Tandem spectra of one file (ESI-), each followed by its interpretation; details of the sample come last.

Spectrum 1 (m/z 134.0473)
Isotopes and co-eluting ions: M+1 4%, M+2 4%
mass_to_charge = 134.047 RelativeIntensity = 100 annotation = C5H4N5- precursor
mass_to_charge = 126.971 RelativeIntensity = 1
mass_to_charge = 119.065 RelativeIntensity = 1
mass_to_charge = 107.036 RelativeIntensity = 37 annotation = C4H3N4-
mass_to_charge = 92.025 RelativeIntensity = 13 annotation = C4H2N3-
mass_to_charge = 80.965 RelativeIntensity = 24
mass_to_charge = 79.959 RelativeIntensity = 1
mass_to_charge = 79.957 RelativeIntensity = 3
mass_to_charge = 68.025 RelativeIntensity = 1
mass_to_charge = 65.014 RelativeIntensity = 3 annotation = C3HN2-
-> Adenine, Nc1nc[nH]c2ncnc1-2; C5H5N5, [M-H]-. No standard was run. tR 2.2 min. Energy setting: 35.
Possible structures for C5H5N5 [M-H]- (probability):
Adenine, Nc1nc[nH]c2ncnc1-2 (0.90)
not listed (0.10)

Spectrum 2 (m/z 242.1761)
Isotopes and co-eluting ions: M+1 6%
mass_to_charge = 242.176 RelativeIntensity = 100 annotation = C13H24NO3- precursor
mass_to_charge = 225.149 RelativeIntensity = 45 annotation = C13H21O3-
mass_to_charge = 224.165 RelativeIntensity = 6 annotation = C13H22NO2-
mass_to_charge = 218.974 RelativeIntensity = 3
mass_to_charge = 198.114 RelativeIntensity = 3
mass_to_charge = 182.987 RelativeIntensity = 5
mass_to_charge = 181.159 RelativeIntensity = 31 annotation = C12H21O-
mass_to_charge = 160.989 RelativeIntensity = 3
mass_to_charge = 135.945 RelativeIntensity = 4
mass_to_charge = 126.056 RelativeIntensity = 3 annotation = C6H8NO2-
mass_to_charge = 117.915 RelativeIntensity = 3
mass_to_charge = 112.985 RelativeIntensity = 9
mass_to_charge = 73.014 RelativeIntensity = 3
mass_to_charge = 68.995 RelativeIntensity = 5
mass_to_charge = 65.060 RelativeIntensity = 3
mass_to_charge = 63.914 RelativeIntensity = 3
mass_to_charge = 59.014 RelativeIntensity = 6 annotation = C2H3O2-
-> Ion C13H24NO3-, likely [M-H]- of C13H25NO3; structure open. Class: Fatty Acyls. tR 2.3 min. Energy setting: 35.
Possible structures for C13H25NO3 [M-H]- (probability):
13-amino-13-oxotridecanoic acid, NC(=O)CCCCCCCCCCCC(=O)O (in silico) (0.18)
not listed (0.82)

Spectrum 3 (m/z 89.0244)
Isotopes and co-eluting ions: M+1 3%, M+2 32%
mass_to_charge = 89.024 RelativeIntensity = 100 annotation = C3H5O3- precursor
mass_to_charge = 73.998 RelativeIntensity = 9
mass_to_charge = 71.022 RelativeIntensity = 7
mass_to_charge = 59.014 RelativeIntensity = 28 annotation = C2H3O2-
-> Ion C3H5O3-, likely [M-H]- of C3H6O3; structure open. tR 2.3 min. Energy setting: 35.
Possible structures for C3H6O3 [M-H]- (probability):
Methoxyacetic acid, COCC(=O)O (0.37)
3-hydroxypropionic acid, O=C(O)CCO (0.19)
3-(hydroxymethyl)oxiran-2-ol, OCC1OC1O (0.08)
1-(hydroxymethoxy)ethenol, C=C(O)OCO (0.04)
not listed (0.32)

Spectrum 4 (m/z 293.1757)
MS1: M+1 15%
mass_to_charge = 293.176 RelativeIntensity = 12 annotation = C17H25O4- precursor
mass_to_charge = 275.880 RelativeIntensity = 4
mass_to_charge = 274.880 RelativeIntensity = 21
mass_to_charge = 249.185 RelativeIntensity = 4
mass_to_charge = 236.105 RelativeIntensity = 62 annotation = C13H16O4-•
mass_to_charge = 233.924 RelativeIntensity = 2
mass_to_charge = 232.924 RelativeIntensity = 13
mass_to_charge = 231.200 RelativeIntensity = 1
mass_to_charge = 230.986 RelativeIntensity = 1
mass_to_charge = 221.154 RelativeIntensity = 100 annotation = C14H21O2-
mass_to_charge = 220.146 RelativeIntensity = 51 annotation = C14H20O2-•
mass_to_charge = 218.094 RelativeIntensity = 2
mass_to_charge = 214.913 RelativeIntensity = 13
mass_to_charge = 205.123 RelativeIntensity = 7 annotation = C13H17O2-
mass_to_charge = 197.127 RelativeIntensity = 1
mass_to_charge = 193.159 RelativeIntensity = 13 annotation = C13H21O-
mass_to_charge = 192.115 RelativeIntensity = 13 annotation = C12H16O2-•
mass_to_charge = 191.042 RelativeIntensity = 1
mass_to_charge = 177.091 RelativeIntensity = 5 annotation = C11H13O2-
mass_to_charge = 136.089 RelativeIntensity = 9
mass_to_charge = 96.960 RelativeIntensity = 6
mass_to_charge = 86.872 RelativeIntensity = 1
mass_to_charge = 71.016 RelativeIntensity = 1
mass_to_charge = 71.014 RelativeIntensity = 6 annotation = C3H3O2-
mass_to_charge = 61.988 RelativeIntensity = 10
-> Composition C17H25O4-; not identified further. Class: Prenol lipids. tR 2.3 min. Energy setting: 35.

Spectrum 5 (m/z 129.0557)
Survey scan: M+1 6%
mass_to_charge = 129.055 RelativeIntensity = 100 annotation = C6H9O3- precursor
mass_to_charge = 111.045 RelativeIntensity = 38 annotation = C6H7O2-
mass_to_charge = 102.077 RelativeIntensity = 8
mass_to_charge = 87.008 RelativeIntensity = 79 annotation = C3H3O3-
mass_to_charge = 85.066 RelativeIntensity = 35 annotation = C5H9O-
mass_to_charge = 85.029 RelativeIntensity = 70 annotation = C4H5O2-
mass_to_charge = 84.943 RelativeIntensity = 10
mass_to_charge = 83.050 RelativeIntensity = 37 annotation = C5H7O-
mass_to_charge = 81.034 RelativeIntensity = 13 annotation = C5H5O-
mass_to_charge = 73.029 RelativeIntensity = 10 annotation = C3H5O2-
mass_to_charge = 69.009 RelativeIntensity = 12
mass_to_charge = 60.011 RelativeIntensity = 15
mass_to_charge = 60.009 RelativeIntensity = 68
mass_to_charge = 59.014 RelativeIntensity = 50 annotation = C2H3O2-
mass_to_charge = 58.030 RelativeIntensity = 16
mass_to_charge = 57.034 RelativeIntensity = 66 annotation = C3H5O-
-> Composition C6H9O3-; not identified further. tR 2.3 min. Energy setting: 35.

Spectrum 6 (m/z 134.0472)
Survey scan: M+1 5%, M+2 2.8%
mass_to_charge = 134.047 RelativeIntensity = 100 annotation = C5H4N5- precursor
mass_to_charge = 107.036 RelativeIntensity = 39 annotation = C4H3N4-
mass_to_charge = 105.926 RelativeIntensity = 1
mass_to_charge = 92.025 RelativeIntensity = 11 annotation = C4H2N3-
mass_to_charge = 88.002 RelativeIntensity = 1
mass_to_charge = 80.965 RelativeIntensity = 12
mass_to_charge = 79.957 RelativeIntensity = 2
mass_to_charge = 70.009 RelativeIntensity = 1
mass_to_charge = 68.025 RelativeIntensity = 1
mass_to_charge = 65.014 RelativeIntensity = 3 annotation = C3HN2-
mass_to_charge = 63.042 RelativeIntensity = 1
-> Adenine, Nc1nc[nH]c2ncnc1-2; C5H5N5, [M-H]-. No standard was run. tR 2.3 min. Energy setting: 35.
Possible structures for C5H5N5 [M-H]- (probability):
Adenine, Nc1nc[nH]c2ncnc1-2 (0.92)
not listed (0.08)

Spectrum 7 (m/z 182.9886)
mass_to_charge = 153.803 RelativeIntensity = 1
mass_to_charge = 140.026 RelativeIntensity = 2
mass_to_charge = 137.011 RelativeIntensity = 2
mass_to_charge = 112.985 RelativeIntensity = 74 annotation = C2F3O2-
mass_to_charge = 112.040 RelativeIntensity = 2
mass_to_charge = 109.856 RelativeIntensity = 1
mass_to_charge = 109.066 RelativeIntensity = 2
mass_to_charge = 109.017 RelativeIntensity = 3
mass_to_charge = 68.995 RelativeIntensity = 100 annotation = CF3-
mass_to_charge = 61.988 RelativeIntensity = 15
mass_to_charge = 59.013 RelativeIntensity = 4
mass_to_charge = 57.034 RelativeIntensity = 2
-> Composition C3HF6O2-; not identified further. Class: Organooxygen compounds. tR 2.3 min. Energy setting: 35.

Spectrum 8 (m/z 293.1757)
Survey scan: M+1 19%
mass_to_charge = 293.177 RelativeIntensity = 14 annotation = C17H25O4- precursor
mass_to_charge = 275.880 RelativeIntensity = 3
mass_to_charge = 274.880 RelativeIntensity = 21
mass_to_charge = 249.186 RelativeIntensity = 6 annotation = C16H25O2-
mass_to_charge = 236.105 RelativeIntensity = 61 annotation = C13H16O4-•
mass_to_charge = 232.984 RelativeIntensity = 3
mass_to_charge = 232.924 RelativeIntensity = 21
mass_to_charge = 221.154 RelativeIntensity = 100 annotation = C14H21O2-
mass_to_charge = 220.146 RelativeIntensity = 48 annotation = C14H20O2-•
mass_to_charge = 218.094 RelativeIntensity = 3
mass_to_charge = 215.913 RelativeIntensity = 2
mass_to_charge = 214.914 RelativeIntensity = 10
mass_to_charge = 205.123 RelativeIntensity = 7 annotation = C13H17O2-
mass_to_charge = 193.159 RelativeIntensity = 12 annotation = C13H21O-
mass_to_charge = 192.115 RelativeIntensity = 10 annotation = C12H16O2-•
mass_to_charge = 177.092 RelativeIntensity = 4
mass_to_charge = 140.930 RelativeIntensity = 1
mass_to_charge = 136.089 RelativeIntensity = 9
mass_to_charge = 100.933 RelativeIntensity = 1
mass_to_charge = 96.960 RelativeIntensity = 5
mass_to_charge = 71.014 RelativeIntensity = 3
mass_to_charge = 61.988 RelativeIntensity = 10
mass_to_charge = 59.014 RelativeIntensity = 2
-> Ion C17H25O4-, likely [M-H]- of C17H26O4; structure open. Class: Prenol lipids. tR 2.4 min. Energy setting: 35.
Possible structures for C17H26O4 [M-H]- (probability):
CC(C)(C)C1=CC(O)(CCC(=O)O)C=C(C(C)(C)C)C1=O (0.30)
2-(3,5-ditert-butyl-4-hydroxyphenoxy)propanoic acid, CC(Oc1cc(C(C)(C)C)c(O)c(C(C)(C)C)c1)C(=O)O (0.04)
CCOC(=O)C1=CC(O)(C(C)(C)C)C(=O)C(C(C)(C)C)=C1 (0.03)
not listed (0.63)

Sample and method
Organism: Homo sapiens
Instrument: Thermo Orbitrap Fusion Lumos Tribrid
Preparation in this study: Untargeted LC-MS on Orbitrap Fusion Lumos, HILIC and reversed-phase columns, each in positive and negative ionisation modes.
This injection: method: HILIC negative mode; material: pre-infusion CD19 CAR-T cells; clinical group: leukemia; sample source: CAR-T cells; outcome: Short term responders
Study: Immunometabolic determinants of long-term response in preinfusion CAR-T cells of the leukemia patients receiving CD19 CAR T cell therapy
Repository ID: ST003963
